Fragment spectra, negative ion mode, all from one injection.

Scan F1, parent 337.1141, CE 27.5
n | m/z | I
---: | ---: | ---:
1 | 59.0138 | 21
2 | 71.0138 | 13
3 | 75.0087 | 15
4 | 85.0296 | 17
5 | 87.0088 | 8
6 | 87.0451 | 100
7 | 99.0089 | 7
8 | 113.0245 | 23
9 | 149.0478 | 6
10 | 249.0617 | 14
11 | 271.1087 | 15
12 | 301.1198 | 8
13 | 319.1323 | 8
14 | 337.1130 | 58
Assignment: Composition C13H21O10-; not identified further.
Fragment ions: 59.0138: C2H3O2-; 71.0138: C3H3O2-; 75.0087: C2H3O3-; 85.0296: C4H5O2-; 87.0088: C3H3O3-; 87.0451: C4H7O2-; 99.0089: C4H3O3-; 113.0245: C5H5O3-; 249.0617: C9H13O8- (C4H8O2 lost); 337.1130: C13H21O10- (precursor)

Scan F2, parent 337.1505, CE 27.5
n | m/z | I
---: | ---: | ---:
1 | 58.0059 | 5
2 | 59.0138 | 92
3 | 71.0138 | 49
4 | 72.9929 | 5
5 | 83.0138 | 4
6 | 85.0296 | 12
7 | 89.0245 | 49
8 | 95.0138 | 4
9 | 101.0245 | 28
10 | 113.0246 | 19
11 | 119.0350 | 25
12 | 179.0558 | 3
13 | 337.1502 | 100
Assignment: Likely formula C14H26O9 ([M-H]-, ion C14H25O9-).
Fragment ions: 59.0138: C2H3O2-; 71.0138: C3H3O2-; 72.9929: C2HO3-; 83.0138: C4H3O2-; 85.0296: C4H5O2-; 89.0245: C3H5O3-; 95.0138: C5H3O2-; 101.0245: C4H5O3-; 113.0246: C5H5O3-; 119.0350: C4H7O4-; 337.1502: C14H25O9- (precursor)

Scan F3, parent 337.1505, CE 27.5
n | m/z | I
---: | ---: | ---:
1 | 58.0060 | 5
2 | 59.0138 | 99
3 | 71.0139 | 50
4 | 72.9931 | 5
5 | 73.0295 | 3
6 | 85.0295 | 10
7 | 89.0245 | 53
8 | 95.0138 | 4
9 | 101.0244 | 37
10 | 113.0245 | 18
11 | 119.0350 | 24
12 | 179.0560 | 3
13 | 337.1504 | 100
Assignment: Likely formula C14H26O9 ([M-H]-, ion C14H25O9-).
Fragment ions: 59.0138: C2H3O2-; 71.0139: C3H3O2-; 72.9931: C2HO3-; 85.0295: C4H5O2-; 89.0245: C3H5O3-; 101.0244: C4H5O3-; 113.0245: C5H5O3-; 119.0350: C4H7O4-; 337.1504: C14H25O9- (precursor)

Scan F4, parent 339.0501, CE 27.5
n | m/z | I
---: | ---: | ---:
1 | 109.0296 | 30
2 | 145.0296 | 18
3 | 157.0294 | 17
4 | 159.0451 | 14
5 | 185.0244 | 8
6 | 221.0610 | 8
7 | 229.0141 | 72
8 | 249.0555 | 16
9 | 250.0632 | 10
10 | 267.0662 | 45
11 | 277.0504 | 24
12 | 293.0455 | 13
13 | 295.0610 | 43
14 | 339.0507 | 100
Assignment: Composition C18H11O7-; not identified further.
Fragment ions: 109.0296: C6H5O2-; 145.0296: C9H5O2- (C9H6O5 lost); 159.0451: C10H7O2- (C8H4O5 lost); 221.0610: C15H9O2- (C3H2O5 lost); 249.0555: C16H9O3- (C2H2O4 lost); 250.0632: C16H10O3-•; 267.0662: C16H11O4- (C2O3 lost); 277.0504: C17H9O4- (CH2O3 lost); 293.0455: C17H9O5- (CH2O2 lost); 295.0610: C17H11O5- (CO2 lost); 339.0507: C18H11O7- (precursor)

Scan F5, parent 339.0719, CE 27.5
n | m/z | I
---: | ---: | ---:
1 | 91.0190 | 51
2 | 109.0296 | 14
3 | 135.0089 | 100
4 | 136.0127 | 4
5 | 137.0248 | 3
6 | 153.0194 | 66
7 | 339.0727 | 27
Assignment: Likely formula C15H16O9 ([M-H]-, ion C15H15O9-).
Fragment ions: 109.0296: C6H5O2-; 153.0194: C7H5O4- (C8H10O5 lost); 339.0727: C15H15O9- (precursor)

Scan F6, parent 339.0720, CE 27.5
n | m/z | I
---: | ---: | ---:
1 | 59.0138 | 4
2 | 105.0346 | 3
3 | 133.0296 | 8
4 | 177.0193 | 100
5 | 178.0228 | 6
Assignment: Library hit: Esculin; C15H16O9; [M-H]-; O=c1ccc2cc(OC3OC(CO)C(O)C(O)C3O)c(O)cc2o1. The isomer Cichoriin (O=c1ccc2cc(O)c(OC3OC(CO)C(O)C(O)C3O)cc2o1) fits about as well. Compound class: Coumarins and derivatives. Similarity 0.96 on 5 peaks.
Fragment ions: 105.0346: C7H5O-; 133.0296: C8H5O2-; 177.0193: C9H5O4- (C6H10O5 lost)

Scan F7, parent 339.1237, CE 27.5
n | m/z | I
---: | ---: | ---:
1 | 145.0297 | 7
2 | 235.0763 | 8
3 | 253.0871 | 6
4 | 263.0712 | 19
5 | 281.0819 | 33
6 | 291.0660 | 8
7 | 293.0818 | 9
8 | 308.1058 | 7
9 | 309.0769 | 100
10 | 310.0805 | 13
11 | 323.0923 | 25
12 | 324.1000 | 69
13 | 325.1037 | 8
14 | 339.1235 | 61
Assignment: Likely formula C20H20O5 ([M-H]-, ion C20H19O5-).
Fragment ions: 145.0297: C9H5O2- (C11H14O3 lost); 235.0763: C16H11O2- (C4H8O3 lost); 253.0871: C16H13O3- (C4H6O2 lost); 263.0712: C17H11O3- (C3H8O2 lost); 281.0819: C17H13O4- (C3H6O lost); 293.0818: C18H13O4- (C2H6O lost); 309.0769: C18H13O5- (C2H6 lost); 323.0923: C19H15O5- (CH4 lost); 339.1235: C20H19O5- (precursor)

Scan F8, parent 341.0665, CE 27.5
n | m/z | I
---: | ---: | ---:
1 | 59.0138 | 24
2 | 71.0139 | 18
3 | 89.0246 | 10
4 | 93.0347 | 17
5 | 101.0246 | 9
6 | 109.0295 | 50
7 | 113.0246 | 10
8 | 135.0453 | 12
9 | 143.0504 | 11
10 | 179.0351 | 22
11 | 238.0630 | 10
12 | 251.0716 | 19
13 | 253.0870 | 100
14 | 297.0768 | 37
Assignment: Likely formula C18H14O7 ([M-H]-, ion C18H13O7-).
Fragment ions: 59.0138: C2H3O2-; 71.0139: C3H3O2-; 89.0246: C3H5O3-; 93.0347: C6H5O-; 101.0246: C4H5O3-; 109.0295: C6H5O2-; 113.0246: C5H5O3-; 135.0453: C8H7O2-; 143.0504: C10H7O- (C8H6O6 lost); 179.0351: C9H7O4- (C9H6O3 lost); 251.0716: C16H11O3- (C2H2O4 lost); 253.0870: C16H13O3- (C2O4 lost); 297.0768: C17H13O5- (CO2 lost)

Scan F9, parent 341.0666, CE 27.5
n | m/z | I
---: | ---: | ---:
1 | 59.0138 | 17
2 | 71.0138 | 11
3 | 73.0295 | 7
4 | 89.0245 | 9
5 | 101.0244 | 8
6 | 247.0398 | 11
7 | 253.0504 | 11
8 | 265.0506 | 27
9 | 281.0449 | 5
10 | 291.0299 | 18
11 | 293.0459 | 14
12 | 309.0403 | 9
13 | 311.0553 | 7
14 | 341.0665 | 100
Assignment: Composition C18H13O7-; not identified further.
Fragment ions: 59.0138: C2H3O2-; 71.0138: C3H3O2-; 73.0295: C3H5O2-; 89.0245: C3H5O3-; 101.0244: C4H5O3-; 253.0504: C15H9O4- (C3H4O3 lost); 265.0506: C16H9O4- (C2H4O3 lost); 293.0459: C17H9O5- (CH4O2 lost); 309.0403: C17H9O6- (CH4O lost); 341.0665: C18H13O7- (precursor)

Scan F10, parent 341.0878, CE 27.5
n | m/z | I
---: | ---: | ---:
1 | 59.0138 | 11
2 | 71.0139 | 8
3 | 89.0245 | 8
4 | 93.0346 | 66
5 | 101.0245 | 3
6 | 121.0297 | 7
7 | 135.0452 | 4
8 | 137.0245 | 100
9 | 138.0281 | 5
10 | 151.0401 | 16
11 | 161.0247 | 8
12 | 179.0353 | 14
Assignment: Likely formula C15H18O9 ([M-H]-, ion C15H17O9-).
Fragment ions: 59.0138: C2H3O2-; 71.0139: C3H3O2-; 89.0245: C3H5O3-; 93.0346: C6H5O-; 121.0297: C7H5O2-; 135.0452: C8H7O2-; 137.0245: C7H5O3-; 151.0401: C8H7O3- (C7H10O6 lost); 161.0247: C9H5O3- (C6H12O6 lost); 179.0353: C9H7O4- (C6H10O5 lost)

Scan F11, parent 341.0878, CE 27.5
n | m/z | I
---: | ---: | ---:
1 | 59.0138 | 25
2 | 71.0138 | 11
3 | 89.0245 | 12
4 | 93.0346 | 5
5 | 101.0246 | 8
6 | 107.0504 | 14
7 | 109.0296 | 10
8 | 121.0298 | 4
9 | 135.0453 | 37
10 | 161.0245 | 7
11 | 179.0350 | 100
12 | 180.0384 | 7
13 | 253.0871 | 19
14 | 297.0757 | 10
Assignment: Formula only (level 4): C15H18O9, [M-H]-.
Fragment ions: 59.0138: C2H3O2-; 71.0138: C3H3O2-; 89.0245: C3H5O3-; 93.0346: C6H5O-; 101.0246: C4H5O3-; 107.0504: C7H7O-; 109.0296: C6H5O2-; 121.0298: C7H5O2-; 135.0453: C8H7O2-; 161.0245: C9H5O3- (C6H12O6 lost); 179.0350: C9H7O4- (C6H10O5 lost)

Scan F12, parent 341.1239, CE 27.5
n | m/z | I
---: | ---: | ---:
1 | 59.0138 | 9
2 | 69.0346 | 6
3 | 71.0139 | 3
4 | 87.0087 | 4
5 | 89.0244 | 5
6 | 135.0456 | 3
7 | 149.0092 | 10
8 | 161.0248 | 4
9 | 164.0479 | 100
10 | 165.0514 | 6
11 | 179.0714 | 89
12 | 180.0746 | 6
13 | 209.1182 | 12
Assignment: Likely formula C16H22O8 ([M-H]-, ion C16H21O8-). Likely class: Organooxygen compounds.
Fragment ions: 59.0138: C2H3O2-; 69.0346: C4H5O-; 89.0244: C3H5O3-; 149.0092: C4H5O6- (C12H16O2 lost); 164.0479: C9H8O3-•; 179.0714: C10H11O3- (C6H10O5 lost); 209.1182: C12H17O3- (C4H4O5 lost)
Possible structures for C16H22O8 [M-H]- (probability): Sphalleroside A, C=CCc1cc(O)c(OC)c(OC2OC(CO)C(O)C(O)C2O)c1, p=0.11; C=CCc1cc(O)c(OC2OC(CO)C(O)C(O)C2O)c(OC)c1 (in silico), p=0.06; coniferin, COc1cc(C=CCO)ccc1OC1OC(CO)C(O)C(O)C1O, p=0.06; C=CCc1cc(OC)c(O)c(OC2OC(CO)C(O)C(O)C2O)c1 (in silico), p=0.05; not listed, p=0.72

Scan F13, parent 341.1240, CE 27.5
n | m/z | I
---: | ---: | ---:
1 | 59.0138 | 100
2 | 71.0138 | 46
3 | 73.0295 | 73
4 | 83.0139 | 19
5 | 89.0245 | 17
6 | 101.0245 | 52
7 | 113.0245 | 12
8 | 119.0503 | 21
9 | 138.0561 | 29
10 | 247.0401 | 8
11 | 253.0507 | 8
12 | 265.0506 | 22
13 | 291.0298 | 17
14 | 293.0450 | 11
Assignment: Likely formula C16H22O8 ([M-H]-, ion C16H21O8-). Likely class: Organooxygen compounds.
Fragment ions: 59.0138: C2H3O2-; 71.0138: C3H3O2-; 73.0295: C3H5O2-; 83.0139: C4H3O2-; 89.0245: C3H5O3-; 101.0245: C4H5O3-; 113.0245: C5H5O3-; 119.0503: C8H7O-; 253.0507: C15H9O4- (CH12O4 lost)

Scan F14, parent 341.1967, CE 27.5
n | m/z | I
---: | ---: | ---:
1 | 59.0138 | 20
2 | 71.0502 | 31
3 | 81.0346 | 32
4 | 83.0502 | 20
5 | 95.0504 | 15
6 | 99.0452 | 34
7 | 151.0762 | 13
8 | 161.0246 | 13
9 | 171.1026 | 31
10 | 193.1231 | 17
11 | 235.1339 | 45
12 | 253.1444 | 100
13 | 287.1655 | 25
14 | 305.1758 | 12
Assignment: Likely formula C18H30O6 ([M-H]-, ion C18H29O6-).
Fragment ions: 59.0138: C2H3O2-; 71.0502: C4H7O-; 81.0346: C5H5O-; 83.0502: C5H7O-; 95.0504: C6H7O-; 99.0452: C5H7O2-; 151.0762: C9H11O2- (C9H18O4 lost); 161.0246: C9H5O3- (C9H24O3 lost); 171.1026: C9H15O3- (C9H14O3 lost); 193.1231: C12H17O2- (C6H12O4 lost); 235.1339: C14H19O3- (C4H10O3 lost); 253.1444: C14H21O4- (C4H8O2 lost); 287.1655: C18H23O3- (3 H2O lost); 305.1758: C18H25O4- (2 H2O lost)

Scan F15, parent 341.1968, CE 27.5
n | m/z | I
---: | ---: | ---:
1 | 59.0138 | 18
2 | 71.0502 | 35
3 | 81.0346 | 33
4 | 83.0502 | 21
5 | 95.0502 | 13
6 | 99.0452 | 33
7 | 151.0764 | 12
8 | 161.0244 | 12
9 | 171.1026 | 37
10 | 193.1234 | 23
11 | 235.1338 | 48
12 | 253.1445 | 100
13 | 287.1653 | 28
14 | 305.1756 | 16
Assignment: Likely formula C18H30O6 ([M-H]-, ion C18H29O6-).
Fragment ions: 59.0138: C2H3O2-; 71.0502: C4H7O-; 81.0346: C5H5O-; 83.0502: C5H7O-; 95.0502: C6H7O-; 99.0452: C5H7O2-; 151.0764: C9H11O2- (C9H18O4 lost); 161.0244: C9H5O3- (C9H24O3 lost); 171.1026: C9H15O3- (C9H14O3 lost); 193.1234: C12H17O2- (C6H12O4 lost); 235.1338: C14H19O3- (C4H10O3 lost); 253.1445: C14H21O4- (C4H8O2 lost); 287.1653: C18H23O3- (3 H2O lost); 305.1756: C18H25O4- (2 H2O lost)

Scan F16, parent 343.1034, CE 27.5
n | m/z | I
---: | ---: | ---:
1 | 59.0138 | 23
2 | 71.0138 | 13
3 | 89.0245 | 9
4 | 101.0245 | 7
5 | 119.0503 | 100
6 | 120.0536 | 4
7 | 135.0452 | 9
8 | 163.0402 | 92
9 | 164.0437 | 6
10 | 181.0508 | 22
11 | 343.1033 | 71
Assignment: Likely formula C15H20O9 ([M-H]-, ion C15H19O9-).
Fragment ions: 59.0138: C2H3O2-; 71.0138: C3H3O2-; 89.0245: C3H5O3-; 101.0245: C4H5O3-; 119.0503: C8H7O-; 135.0452: C8H7O2-; 163.0402: C9H7O3- (C6H12O6 lost); 181.0508: C9H9O4- (C6H10O5 lost); 343.1033: C15H19O9- (precursor)

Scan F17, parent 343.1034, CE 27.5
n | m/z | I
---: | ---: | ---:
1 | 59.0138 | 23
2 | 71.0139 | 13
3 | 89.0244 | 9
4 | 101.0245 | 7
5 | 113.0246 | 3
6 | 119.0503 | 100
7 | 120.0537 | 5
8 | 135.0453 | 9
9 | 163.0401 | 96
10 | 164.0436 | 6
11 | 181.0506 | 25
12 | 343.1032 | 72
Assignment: Likely formula C15H20O9 ([M-H]-, ion C15H19O9-).
Fragment ions: 59.0138: C2H3O2-; 71.0139: C3H3O2-; 89.0244: C3H5O3-; 101.0245: C4H5O3-; 119.0503: C8H7O-; 135.0453: C8H7O2-; 163.0401: C9H7O3- (C6H12O6 lost); 181.0506: C9H9O4- (C6H10O5 lost); 343.1032: C15H19O9- (precursor)

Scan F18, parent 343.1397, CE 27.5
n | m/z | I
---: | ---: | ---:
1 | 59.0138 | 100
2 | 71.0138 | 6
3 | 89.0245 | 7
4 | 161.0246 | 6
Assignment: Likely formula C16H24O8 ([M-H]-, ion C16H23O8-).
Fragment ions: 59.0138: C2H3O2-; 71.0138: C3H3O2-; 89.0245: C3H5O3-; 161.0246: C9H5O3- (C7H18O5 lost)

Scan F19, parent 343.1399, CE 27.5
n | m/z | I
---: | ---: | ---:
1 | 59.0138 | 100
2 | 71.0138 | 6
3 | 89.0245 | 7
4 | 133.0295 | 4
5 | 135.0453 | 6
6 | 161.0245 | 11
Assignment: Composition C16H23O8-; not identified further.
Fragment ions: 59.0138: C2H3O2-; 71.0138: C3H3O2-; 89.0245: C3H5O3-; 133.0295: C8H5O2-; 135.0453: C8H7O2-; 161.0245: C9H5O3- (C7H18O5 lost)

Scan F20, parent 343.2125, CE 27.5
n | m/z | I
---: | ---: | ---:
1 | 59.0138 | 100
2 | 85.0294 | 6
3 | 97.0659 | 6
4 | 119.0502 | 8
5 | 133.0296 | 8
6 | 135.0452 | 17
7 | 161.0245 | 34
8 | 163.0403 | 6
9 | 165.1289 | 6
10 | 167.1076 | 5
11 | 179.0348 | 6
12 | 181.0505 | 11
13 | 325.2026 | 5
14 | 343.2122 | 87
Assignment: Likely formula C18H32O6 ([M-H]-, ion C18H31O6-).
Fragment ions: 59.0138: C2H3O2-; 85.0294: C4H5O2-; 97.0659: C6H9O-; 119.0502: C8H7O-; 133.0296: C8H5O2-; 135.0452: C8H7O2-; 161.0245: C9H5O3- (C9H26O3 lost); 163.0403: C9H7O3- (C9H24O3 lost); 165.1289: C11H17O- (C7H14O5 lost); 167.1076: C10H15O2- (C8H16O4 lost); 179.0348: C9H7O4- (C9H24O2 lost); 181.0505: C9H9O4- (C9H22O2 lost); 325.2026: C18H29O5- (H2O lost); 343.2122: C18H31O6- (precursor)

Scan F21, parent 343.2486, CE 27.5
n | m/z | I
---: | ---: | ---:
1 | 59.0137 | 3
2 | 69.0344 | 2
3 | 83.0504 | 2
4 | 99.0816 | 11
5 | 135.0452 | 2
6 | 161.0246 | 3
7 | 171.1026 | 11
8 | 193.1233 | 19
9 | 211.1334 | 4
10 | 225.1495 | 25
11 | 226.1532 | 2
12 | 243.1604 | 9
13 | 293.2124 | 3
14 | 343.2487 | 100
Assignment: Likely formula C19H36O5 ([M-H]-, ion C19H35O5-). Likely class: Fatty Acyls.
Fragment ions: 59.0137: C2H3O2-; 69.0344: C4H5O-; 83.0504: C5H7O-; 99.0816: C6H11O-; 135.0452: C8H7O2-; 171.1026: C9H15O3- (C10H20O2 lost); 225.1495: C13H21O3- (C6H14O2 lost); 243.1604: C13H23O4- (C6H12O lost); 293.2124: C18H29O3- (CH6O2 lost); 343.2487: C19H35O5- (precursor)
Possible structures for C19H36O5 [M-H]- (probability): 9,13-dihydroxy-12-methoxyoctadec-10-enoic acid, CCCCCC(O)C(C=CC(O)CCCCCCCC(=O)O)OC, p=0.30; 9,13-dihydroxy-10-methoxyoctadec-11-enoic acid, CCCCCC(O)C=CC(OC)C(O)CCCCCCCC(=O)O, p=0.05; 12,13-dihydroxy-11-methoxy-9-octadecenoic acid, CCCCCC(O)C(O)C(C=CCCCCCCCC(=O)O)OC, p=0.04; not listed, p=0.61

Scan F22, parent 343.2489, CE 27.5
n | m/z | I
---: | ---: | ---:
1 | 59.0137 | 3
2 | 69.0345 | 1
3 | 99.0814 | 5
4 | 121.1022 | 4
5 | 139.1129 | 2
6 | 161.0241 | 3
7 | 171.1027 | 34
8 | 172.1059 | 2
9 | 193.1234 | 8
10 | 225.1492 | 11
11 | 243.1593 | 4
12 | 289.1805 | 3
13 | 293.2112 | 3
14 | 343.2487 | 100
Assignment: Likely formula C19H36O5 ([M-H]-, ion C19H35O5-). Likely class: Fatty Acyls.
Fragment ions: 59.0137: C2H3O2-; 69.0345: C4H5O-; 99.0814: C6H11O-; 121.1022: C9H13-; 139.1129: C9H15O-; 171.1027: C9H15O3- (C10H20O2 lost); 225.1492: C13H21O3- (C6H14O2 lost); 343.2487: C19H35O5- (precursor)
Possible structures for C19H36O5 [M-H]- (probability): 9,13-dihydroxy-12-methoxyoctadec-10-enoic acid, CCCCCC(O)C(C=CC(O)CCCCCCCC(=O)O)OC, p=0.30; 9,13-dihydroxy-10-methoxyoctadec-11-enoic acid, CCCCCC(O)C=CC(OC)C(O)CCCCCCCC(=O)O, p=0.05; 12,13-dihydroxy-11-methoxy-9-octadecenoic acid, CCCCCC(O)C(O)C(C=CCCCCCCCC(=O)O)OC, p=0.04; not listed, p=0.61

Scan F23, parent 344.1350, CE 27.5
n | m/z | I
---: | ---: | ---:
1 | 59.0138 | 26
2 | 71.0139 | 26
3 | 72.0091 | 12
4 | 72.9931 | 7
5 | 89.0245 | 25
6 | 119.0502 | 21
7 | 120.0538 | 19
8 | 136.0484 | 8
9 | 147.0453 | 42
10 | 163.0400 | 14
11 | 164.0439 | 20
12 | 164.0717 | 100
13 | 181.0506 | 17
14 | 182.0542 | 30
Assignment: Composition C15H22NO8-; not identified further.
Fragment ions: 59.0138: C2H3O2-; 71.0139: C3H3O2-; 72.0091: C2H2NO2-; 72.9931: C2HO3-; 89.0245: C3H5O3-; 119.0502: C8H7O-; 147.0453: C9H7O2- (C6H15NO6 lost); 163.0400: C9H7O3- (C6H15NO5 lost); 164.0717: C9H10NO2- (C6H12O6 lost); 181.0506: C9H9O4- (C6H13NO4 lost)
Possible structures for C15H23NO8 [M-H]- (probability): NC(Cc1ccccc1)C(=O)OC(O)C(O)C(O)C(O)C(O)CO, p=0.34; O=C(O)C(Cc1ccccc1)NC(O)C(O)C(O)C(O)C(O)CO, p=0.08; not listed, p=0.58

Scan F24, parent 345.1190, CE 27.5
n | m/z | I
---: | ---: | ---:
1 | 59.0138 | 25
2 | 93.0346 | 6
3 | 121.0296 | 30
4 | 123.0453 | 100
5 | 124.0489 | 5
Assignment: Salicin, C13H18O7, [M+CH3COO]-, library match (level 2). SMILES c1ccc(OC2OC(CO)C(O)C(O)C2O)c(CO)c1 Isomers are not excluded. Belongs to Organooxygen compounds. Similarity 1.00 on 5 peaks.
Fragment ions: 59.0138: C2H3O2-; 93.0346: C6H5O-; 121.0296: C7H5O2-; 123.0453: C7H7O2-

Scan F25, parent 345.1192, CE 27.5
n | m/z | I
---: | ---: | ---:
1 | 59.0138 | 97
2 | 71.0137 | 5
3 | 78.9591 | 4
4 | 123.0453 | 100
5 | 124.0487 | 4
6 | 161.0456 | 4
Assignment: Composition C15H21O9-; not identified further.
Fragment ions: 59.0138: C2H3O2-; 71.0137: C3H3O2-; 123.0453: C7H7O2-; 161.0456: C6H9O5- (C9H12O4 lost)

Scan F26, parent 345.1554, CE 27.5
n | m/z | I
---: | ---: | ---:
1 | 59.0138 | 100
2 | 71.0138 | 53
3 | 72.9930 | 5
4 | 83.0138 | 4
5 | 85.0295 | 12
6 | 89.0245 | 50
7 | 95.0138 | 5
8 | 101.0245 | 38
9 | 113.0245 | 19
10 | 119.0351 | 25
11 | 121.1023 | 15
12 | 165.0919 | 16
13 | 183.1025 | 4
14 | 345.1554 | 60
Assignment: Composition C16H25O8-; not identified further.
Fragment ions: 59.0138: C2H3O2-; 71.0138: C3H3O2-; 72.9930: C2HO3-; 83.0138: C4H3O2-; 85.0295: C4H5O2-; 89.0245: C3H5O3-; 95.0138: C5H3O2-; 101.0245: C4H5O3-; 113.0245: C5H5O3-; 119.0351: C4H7O4-; 121.1023: C9H13-; 165.0919: C10H13O2- (C6H12O6 lost); 183.1025: C10H15O3- (C6H10O5 lost); 345.1554: C16H25O8- (precursor)

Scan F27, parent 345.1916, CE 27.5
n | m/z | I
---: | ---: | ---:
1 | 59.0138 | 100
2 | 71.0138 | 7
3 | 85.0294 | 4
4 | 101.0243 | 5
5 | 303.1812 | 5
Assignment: Composition C17H29O7-; not identified further.
Fragment ions: 59.0138: C2H3O2-; 71.0138: C3H3O2-; 101.0243: C4H5O3-; 303.1812: C15H27O6- (C2H2O lost)

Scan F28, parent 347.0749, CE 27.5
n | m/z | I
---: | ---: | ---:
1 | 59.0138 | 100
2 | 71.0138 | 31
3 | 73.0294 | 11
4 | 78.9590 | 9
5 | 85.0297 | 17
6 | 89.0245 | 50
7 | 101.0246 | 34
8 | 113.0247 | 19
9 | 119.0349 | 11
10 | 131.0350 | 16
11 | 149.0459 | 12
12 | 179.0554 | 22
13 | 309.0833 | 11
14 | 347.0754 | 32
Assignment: Likely formula C11H20O10 ([M+Cl]-, ion C11H20ClO10-). Likely class: Organooxygen compounds.
Fragment ions: 59.0138: C2H3O2-; 71.0138: C3H3O2-; 73.0294: C3H5O2-; 78.9590: CClO2-; 85.0297: C4H5O2-; 89.0245: C3H5O3-; 101.0246: C4H5O3-; 113.0247: C5H5O3-; 119.0349: C4H7O4-; 131.0350: C5H7O4-; 149.0459: C5H9O5- (C6H11ClO5 lost); 347.0754: C11H20ClO10- (precursor)
Possible structures for C11H20O10 [M+Cl]- (probability): Vicianose, OC1COC(OCC2OC(O)C(O)C(O)C2O)C(O)C1O, p=0.30; sambubiose, OCC1OC(O)C(OC2OCC(O)C(O)C2O)C(O)C1O, p=0.06; beta-Xylf-(1->6)-Glcp, OCC1OC(OCC2OC(O)C(O)C(O)C2O)C(O)C1O, p=0.05; OCC1OC(OC2OCC(O)(CO)C2O)C(O)C(O)C1O, p=0.04; OCC1(O)COC(OCC2OC(O)C(O)C(O)C2O)C1O, p=0.04; not listed, p=0.51

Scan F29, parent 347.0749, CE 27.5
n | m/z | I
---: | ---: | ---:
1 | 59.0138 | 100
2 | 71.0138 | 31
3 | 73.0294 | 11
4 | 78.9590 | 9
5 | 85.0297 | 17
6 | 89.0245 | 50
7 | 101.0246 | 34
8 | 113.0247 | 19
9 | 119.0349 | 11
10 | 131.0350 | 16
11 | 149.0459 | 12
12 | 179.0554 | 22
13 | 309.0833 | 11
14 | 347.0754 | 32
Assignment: Likely formula C11H20O10 ([M+Cl]-, ion C11H20ClO10-). Likely class: Organooxygen compounds.
Fragment ions: 59.0138: C2H3O2-; 71.0138: C3H3O2-; 73.0294: C3H5O2-; 78.9590: CClO2-; 85.0297: C4H5O2-; 89.0245: C3H5O3-; 101.0246: C4H5O3-; 113.0247: C5H5O3-; 119.0349: C4H7O4-; 131.0350: C5H7O4-; 149.0459: C5H9O5- (C6H11ClO5 lost); 347.0754: C11H20ClO10- (precursor)
Possible structures for C11H20O10 [M+Cl]- (probability): Vicianose, OC1COC(OCC2OC(O)C(O)C(O)C2O)C(O)C1O, p=0.30; sambubiose, OCC1OC(O)C(OC2OCC(O)C(O)C2O)C(O)C1O, p=0.06; beta-Xylf-(1->6)-Glcp, OCC1OC(OCC2OC(O)C(O)C(O)C2O)C(O)C1O, p=0.05; OCC1OC(OC2OCC(O)(CO)C2O)C(O)C(O)C1O, p=0.04; OCC1(O)COC(OCC2OC(O)C(O)C(O)C2O)C1O, p=0.04; not listed, p=0.51

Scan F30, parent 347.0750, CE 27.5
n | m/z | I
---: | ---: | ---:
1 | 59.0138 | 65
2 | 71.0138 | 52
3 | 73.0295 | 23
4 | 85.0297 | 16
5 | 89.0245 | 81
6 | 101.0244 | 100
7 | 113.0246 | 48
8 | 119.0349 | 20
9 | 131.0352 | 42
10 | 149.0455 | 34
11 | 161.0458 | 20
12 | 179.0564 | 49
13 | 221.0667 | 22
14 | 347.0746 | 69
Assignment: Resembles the [M+Cl]- spectrum of Palatinose (OCC1OC(OCC2OC(O)(CO)C(O)C2O)C(O)C(O)C1O, m/z 377.0856); the precursor differs by -CH2O. 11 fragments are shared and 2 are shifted. So [M+Cl]- of C11H20O10. Treat the relationship as a lead only. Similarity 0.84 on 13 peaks.
Fragment ions: 59.0138: C2H3O2-; 71.0138: C3H3O2-; 73.0295: C3H5O2-; 85.0297: C4H5O2-; 89.0245: C3H5O3-; 101.0244: C4H5O3-; 113.0246: C5H5O3-; 119.0349: C4H7O4-; 131.0352: C5H7O4-; 149.0455: C5H9O5- (C6H11ClO5 lost); 161.0458: C6H9O5- (C5H11ClO5 lost); 179.0564: C6H11O6- (C5H9ClO4 lost); 221.0667: C8H13O7- (C3H7ClO3 lost); 347.0746: C11H20ClO10- (precursor)

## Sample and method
Study organism: Perilla frutescens
Acquired on: Q Exactive
Title: Reference metabolome of Perilla frutescens, several tissues, redundant spectra removed
